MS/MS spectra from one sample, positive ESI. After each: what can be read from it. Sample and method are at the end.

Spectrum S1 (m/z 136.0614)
strong (>30%): 119.035 [C5H3N4+ loss of NH3] 136.062 [C5H6N5+ precursor]
medium (5-30%): 92.022 102.093 109.048 120.036
weak (<5%): 47.005 79.911 93.024 93.064 94.038 95.871 98.976 99.983 109.085 110.033 112.985 113.026 115.994 116.931 121.020 124.001 132.044
Result: The ion is C5H6N5+. (p = 1.00). RT = 18 s

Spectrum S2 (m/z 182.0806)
strong (>30%): 136.075 [C8H10NO+ loss of CH2O2] 148.039 [C8H6NO2+ loss of CH6O] 166.048 [C8H8NO3+ loss of CH4]
medium (5-30%): 91.053 92.047 94.996 95.053 96.044 [C5H6NO+ loss of C4H6O2] 97.965 103.002 106.064 [C7H8N+ loss of C2H4O3] 110.036 110.058 [C6H8NO+ loss of C3H4O2] 113.004 118.064 [C8H8N+ loss of CH2O2 + H2O] 119.048 [C8H7O+ loss of CH5NO2] 120.046 122.060 [C7H8NO+ loss of C2H4O2] 122.095 123.044 [C7H7O2+ loss of C2H5NO] 123.070 125.018 134.062 135.067 [C8H9NO+•] 136.038 [C7H6NO2+ loss of C2H6O] 136.106 137.073 138.056 139.024 146.063 149.043 153.007 162.095 174.091 180.098 182.083
Result: Likely formula C9H11NO3 ([M+H]+, ion C9H12NO3+). (p = 0.91). RT = 24 s

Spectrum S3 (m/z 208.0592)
strong (>30%): 144.043 [C9H6NO+ loss of CH2O2 + H2O] 162.055 [C9H8NO2+ loss of CH2O2]
medium (5-30%): 106.063 116.050 [C8H6N+ loss of C2H4O4] 134.059 [C8H8NO+ loss of C2H2O3] 138.057 145.042 148.039 [C8H6NO2+ loss of C2H4O2] 163.057
weak (<5%): 89.037 108.054 113.964 115.012 116.028 117.054 118.064 121.036 130.064 133.053 133.091 138.010 138.947 140.997 144.993 152.068 154.908 160.036 160.104 163.003 164.060 167.050 172.990 185.010 190.052 200.003 202.132
Result: Likely formula C10H9NO4 ([M+H]+, ion C10H10NO4+). (p = 0.96). RT = 99 s.
Structure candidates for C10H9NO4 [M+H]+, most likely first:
  0.14 2-(7-hydroxy-2-oxo-1,3-dihydroindol-3-yl)acetic acid, O=C(O)CC1C(=O)Nc2c(O)cccc21
  0.05 2-(6-hydroxy-2-oxo-1,3-dihydroindol-3-yl)acetic acid, O=C(O)CC1C(=O)Nc2cc(O)ccc21
  0.03 2-(5-hydroxy-2-oxo-1,3-dihydroindol-3-yl)acetic acid, O=C(O)CC1C(=O)Nc2ccc(O)cc21 (in silico)
  0.78 not listed

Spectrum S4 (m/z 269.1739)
strong (>30%): 105.069 [C8H9+] 107.085 [C8H11+] 109.097 119.085 [C9H11+] 121.101 [C9H13+] 133.100 [C10H13+] 135.079 [C9H11O+] 145.100 [C11H13+] 147.116 [C11H15+] 149.100 149.131 [C11H17+] 157.103 173.133 175.110 [C12H15O+ loss of C3H10O3] 176.121 179.104 187.149 [C14H19+ loss of CH6O4] 191.141 [C13H19O+ loss of C2H6O3] 193.115 202.015 207.140 233.154 [C15H21O2+ loss of 2 H2O]
medium (5-30%): 95.082 114.063 117.070 [C9H9+] 121.065 [C8H9O+] 134.103 148.116 150.135 151.112 [C10H15O+] 159.118 161.132 [C12H17+] 163.148 [C12H19+] 189.126 [C13H17O+ loss of C2H8O3] 220.031 222.038
Result: The ion is C15H25O4+. (p = 1.00). RT = 171 s.
Structure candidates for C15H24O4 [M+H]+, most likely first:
  0.06 Deoxydihydro-artemisinin, CC1CCC2C(C)C(O)OC3OC4(C)CCC1C32O4
  0.04 CC1CCC2C(C)COC3OC4(C)CCC1C32OO4
  0.90 not listed

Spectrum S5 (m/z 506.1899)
strong (>30%): 254.116 [C16H16NO2+] 269.128 [C16H17N2O2+] 315.133 [C17H19N2O4+]
medium (5-30%): 107.050 119.071 120.079 135.068 136.074 137.081 [C5H13O4+] 146.059 [C9H8NO+] 160.076 [C10H10NO+] 176.070 [C10H10NO2+] 237.113 [C13H17O4+] 252.104 256.096 [C15H14NO3+] 270.129 280.099 298.108 [C17H16NO4+] 299.113 316.132 [C21H18NO2+] 317.152 [C22H21O2+] 387.171 [C24H23N2O3+] 415.162 [C25H23N2O4+ loss of C2H5NO3] 432.187 433.175 [C25H25N2O5+ loss of C2H3NO2] 434.191 443.158 [C26H23N2O5+ loss of CH5NO2] 461.167 [C26H25N2O6+ loss of CH3NO] 478.194 [C26H28N3O6+ loss of CO] 479.198 480.204 489.167
weak (<5%): 253.105 416.144 [C20H22N3O7+ loss of C7H6] 444.165 462.166 [C25H24N3O6+ loss of C2H4O]
Result: Likely formula C27H27N3O7 ([M+H]+, ion C27H28N3O7+). Class: Carboxylic acids and derivatives. (p = 0.97). RT = 182 s.
Structure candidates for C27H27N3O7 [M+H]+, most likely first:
  0.14 NC1Cc2ccc(O)c(c2)Oc2ccc(cc2)CC(C(=O)O)NC(=O)C(Cc2ccc(O)cc2)NC1=O (in silico)
  0.03 NC1Cc2ccc(cc2)Oc2cc(ccc2O)CC(C(=O)O)N=C(O)C(Cc2ccc(O)cc2)N=C1O (in silico)
  0.83 not listed

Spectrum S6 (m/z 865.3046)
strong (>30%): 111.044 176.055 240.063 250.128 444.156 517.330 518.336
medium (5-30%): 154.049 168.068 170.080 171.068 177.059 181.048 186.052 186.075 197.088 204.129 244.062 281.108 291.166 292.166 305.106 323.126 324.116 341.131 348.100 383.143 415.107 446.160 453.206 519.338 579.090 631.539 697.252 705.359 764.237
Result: Unassigned. RT = 189 s

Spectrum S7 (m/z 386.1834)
strong (>30%): 182.049 [C8H7FN2O2+•] 194.048 [C9H7FN2O2+•] 386.186 [C21H25FN3O3+ precursor]
medium (5-30%): 128.070 [C6H10NO2+] 129.071 [C7H10FO+] 133.001 133.074 134.044 149.062 [C9H8FN+•] 150.132 154.030 [C7H5FNO2+] 157.101 174.078 [C10H10N2O+•] 184.046 187.036 [C9H5N3O2+•] 196.039 207.048 233.059 [C13H10FO3+] 247.128 [C13H17N3O2+•] 276.124 279.124 290.143 [C16H19FN2O2+•] 291.155 [C15H21N3O3+•] 295.133 [C19H19O3+ loss of C2H6FN3] 299.020 302.135 308.145 [C20H19FNO+ loss of CH6N2O2] 310.135 [C18H17FN3O+ loss of C3H8O2] 320.157 324.145 [C19H20N2O3+•] 332.149 339.144 343.183 350.166 [C21H21FN3O+ loss of 2 H2O] 368.177 [C21H23FN3O2+ loss of H2O] 384.206
Result: Level 4: C21H24FN3O3 | [M+H]+. RT = 235 s

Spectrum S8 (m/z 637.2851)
strong (>30%): 311.138 [C18H19N2O3+] 452.217 453.219 478.197 619.275 [C33H39N4O8+ loss of H2O]
medium (5-30%): 140.071 [C7H10NO2+] 148.071 [C4H10N3O3+] 164.070 [C9H10NO2+] 166.085 [C9H12NO2+] 174.051 [C5H8N3O4+] 243.128 [C6H19N4O6+] 287.136 289.154 [C16H21N2O3+] 307.160 [C11H23N4O6+] 312.142 313.122 313.153 [C18H21N2O3+] 337.115 338.122 [C16H20NO7+] 339.133 [C19H19N2O4+] 357.140 385.139 386.143 450.191 [C26H28NO6+] 454.220 479.205 [C28H31O7+] 480.204 559.257 593.296 [C32H41N4O7+ loss of CO2] 601.263 [C33H37N4O7+ loss of 2 H2O] 620.277 621.284 637.282 [C33H41N4O9+ precursor]
weak (<5%): 167.088 263.130 278.149 [C14H20N3O3+]
Result: Likely formula C33H40N4O9 ([M+H]+, ion C33H41N4O9+). (p = 0.93). RT = 248 s.
Structure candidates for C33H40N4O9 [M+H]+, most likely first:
  0.06 CC1=C(CCC(=O)O)C(=Cc2[nH]c(CC3NC(=O)C(C(O)CO)=C3C)c(C)c2CCC(=O)O)N=C1C=C1NC(=O)C(C)=C1CCO (in silico)
  0.04 Cc1c(C=O)[nH]c(Cc2[nH]c3c(c2C)C(=O)C(C(=O)O)C3c2[nH]c(CC3NC(=O)C(CO)C3C)c(C)c2CCC(=O)O)c1CCO (in silico)
  0.90 not listed

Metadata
Organism or sample type: Mus musculus
MS platform: maXis
Preparation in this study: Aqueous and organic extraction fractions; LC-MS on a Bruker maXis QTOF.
Extract: aqueous
Material: stool
Data set: Mouse dataset
